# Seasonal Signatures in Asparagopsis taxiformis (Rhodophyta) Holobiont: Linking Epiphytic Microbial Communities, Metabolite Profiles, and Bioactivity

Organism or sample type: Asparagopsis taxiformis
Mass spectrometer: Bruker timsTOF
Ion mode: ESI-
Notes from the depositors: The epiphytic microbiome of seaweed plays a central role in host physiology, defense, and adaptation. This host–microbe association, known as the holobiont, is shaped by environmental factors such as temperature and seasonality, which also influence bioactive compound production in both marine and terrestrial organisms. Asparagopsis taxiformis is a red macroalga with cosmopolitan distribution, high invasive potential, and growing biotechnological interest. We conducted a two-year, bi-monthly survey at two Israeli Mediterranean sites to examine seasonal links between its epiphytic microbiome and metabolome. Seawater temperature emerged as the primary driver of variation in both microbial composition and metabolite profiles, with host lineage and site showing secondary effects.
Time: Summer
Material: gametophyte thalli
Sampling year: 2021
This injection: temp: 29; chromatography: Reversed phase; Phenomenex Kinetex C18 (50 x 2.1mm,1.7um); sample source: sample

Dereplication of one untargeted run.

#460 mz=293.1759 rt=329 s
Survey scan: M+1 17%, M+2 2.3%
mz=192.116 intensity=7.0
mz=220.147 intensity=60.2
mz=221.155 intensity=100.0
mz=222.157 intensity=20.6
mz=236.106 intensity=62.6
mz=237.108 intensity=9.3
The ion is C17H25O4-. Confidence 1.00.
Fragment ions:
- m/z 220.147 C14H20O2-•
- m/z 221.155 C14H21O2-
- m/z 236.106 C13H16O4-•

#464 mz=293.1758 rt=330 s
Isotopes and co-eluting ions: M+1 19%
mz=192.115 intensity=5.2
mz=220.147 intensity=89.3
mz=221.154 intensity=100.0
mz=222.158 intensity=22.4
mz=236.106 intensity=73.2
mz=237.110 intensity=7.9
The ion is C17H25O4-. Confidence 1.00.
Fragment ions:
- m/z 220.147 C14H20O2-•
- m/z 221.154 C14H21O2-
- m/z 236.106 C13H16O4-•

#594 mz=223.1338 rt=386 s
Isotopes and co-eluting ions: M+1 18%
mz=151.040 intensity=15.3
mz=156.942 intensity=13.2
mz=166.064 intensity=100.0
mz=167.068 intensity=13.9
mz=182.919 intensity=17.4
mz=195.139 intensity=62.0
Ion C13H19O3-, likely [M-H]- of C13H20O3; structure open. Confidence 0.98.
Fragment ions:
- m/z 151.040 C8H7O3-
- m/z 166.064 C9H10O3-•
- m/z 195.139 C12H19O2-

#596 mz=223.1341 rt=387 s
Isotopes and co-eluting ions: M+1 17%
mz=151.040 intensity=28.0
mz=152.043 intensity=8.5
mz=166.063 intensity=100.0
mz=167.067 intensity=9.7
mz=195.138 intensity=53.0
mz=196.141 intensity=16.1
Ion C13H19O3-, likely [M-H]- of C13H20O3; structure open. Confidence 0.98.
Fragment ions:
- m/z 151.040 C8H7O3-
- m/z 166.063 C9H10O3-•
- m/z 195.138 C12H19O2-

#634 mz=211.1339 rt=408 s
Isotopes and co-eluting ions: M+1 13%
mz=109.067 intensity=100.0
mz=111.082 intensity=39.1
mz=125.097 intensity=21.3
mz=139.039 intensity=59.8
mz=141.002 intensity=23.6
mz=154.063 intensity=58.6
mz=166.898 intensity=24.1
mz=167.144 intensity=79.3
Ion C12H19O3-, likely [M-H]- of C12H20O3; structure open. Confidence 0.97.
Fragment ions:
- m/z 109.067 C7H9O-
- m/z 111.082 C7H11O-
- m/z 125.097 C8H13O-
- m/z 154.063 C8H10O3-•
- m/z 167.144 C11H19O-
Ranked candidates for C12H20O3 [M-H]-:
- 6% 2-tert-butyl-5,5-dimethyl-4-oxohex-2-enoic acid, CC(C)(C)C(=O)C=C(C(=O)O)C(C)(C)C
- 6% 3,3-bis(2-methylpropyl)oxolane-2,5-dione, CC(C)CC1(CC(C)C)CC(=O)OC1=O
- 6% 3,5-ditert-butyl-5-hydroxyfuran-2-one, CC(C)(C)C1=CC(O)(C(C)(C)C)OC1=O
- 3% 3,4-ditert-butyloxolane-2,5-dione, CC(C)(C)C1C(=O)OC(=O)C1C(C)(C)C
- 79% other

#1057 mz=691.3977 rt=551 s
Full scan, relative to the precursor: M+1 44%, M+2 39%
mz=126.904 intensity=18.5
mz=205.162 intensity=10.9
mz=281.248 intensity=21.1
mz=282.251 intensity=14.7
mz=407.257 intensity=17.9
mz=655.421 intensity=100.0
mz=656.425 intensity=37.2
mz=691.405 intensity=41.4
Ion C39H60ClO8-, likely [M+Cl]- of C39H60O8; structure open. Likely class: Benzene and substituted derivatives. Another ion of the same compound would help confirm this. Confidence 0.90.
Fragment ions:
- m/z 281.248 C18H33O2-
- m/z 407.257 C21H40ClO5-
- m/z 655.421 C39H59O8-
- m/z 691.405 C39H60ClO8- (precursor)

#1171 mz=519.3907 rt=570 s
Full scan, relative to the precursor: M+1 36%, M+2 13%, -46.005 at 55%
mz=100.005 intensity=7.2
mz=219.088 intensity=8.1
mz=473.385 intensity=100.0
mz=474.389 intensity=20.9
The ion is C28H55O8-. Confidence 0.92.
Fragment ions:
- m/z 219.088 C9H15O6-
- m/z 473.385 C27H53O6-

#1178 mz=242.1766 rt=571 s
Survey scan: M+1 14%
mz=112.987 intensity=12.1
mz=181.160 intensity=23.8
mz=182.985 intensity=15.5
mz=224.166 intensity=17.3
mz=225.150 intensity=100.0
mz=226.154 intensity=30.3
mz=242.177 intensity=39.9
Ion C13H24NO3-, likely [M-H]- of C13H25NO3; structure open. Likely class: Fatty Acyls. Confidence 0.99.
Fragment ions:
- m/z 181.160 C12H21O-
- m/z 224.166 C13H22NO2-
- m/z 225.150 C13H21O3-
- m/z 242.177 C13H24NO3- (precursor)
Ranked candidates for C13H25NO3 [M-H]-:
- 18% 13-amino-13-oxotridecanoic acid, NC(=O)CCCCCCCCCCCC(=O)O (in silico)
- 82% other

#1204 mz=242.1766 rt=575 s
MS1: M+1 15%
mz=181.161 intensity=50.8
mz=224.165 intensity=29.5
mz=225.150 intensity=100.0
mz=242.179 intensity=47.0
Ion C13H24NO3-, likely [M-H]- of C13H25NO3; structure open. Likely class: Fatty Acyls. Confidence 1.00.
Fragment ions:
- m/z 181.161 C12H21O-
- m/z 224.165 C13H22NO2-
- m/z 225.150 C13H21O3-
- m/z 242.179 C13H24NO3- (precursor)
Ranked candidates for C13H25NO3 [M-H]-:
- 17% 13-amino-13-oxotridecanoic acid, NC(=O)CCCCCCCCCCCC(=O)O (in silico)
- 83% other

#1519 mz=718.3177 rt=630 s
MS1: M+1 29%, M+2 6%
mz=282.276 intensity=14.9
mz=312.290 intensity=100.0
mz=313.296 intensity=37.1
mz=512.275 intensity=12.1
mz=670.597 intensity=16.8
Best formula C37H43F2N7O6 as [M-H]-; not identified further.

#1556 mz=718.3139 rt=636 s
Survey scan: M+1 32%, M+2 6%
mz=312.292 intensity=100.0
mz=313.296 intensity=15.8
Formula only (level 4): C38H44F3N7O2S, [M-H]-.
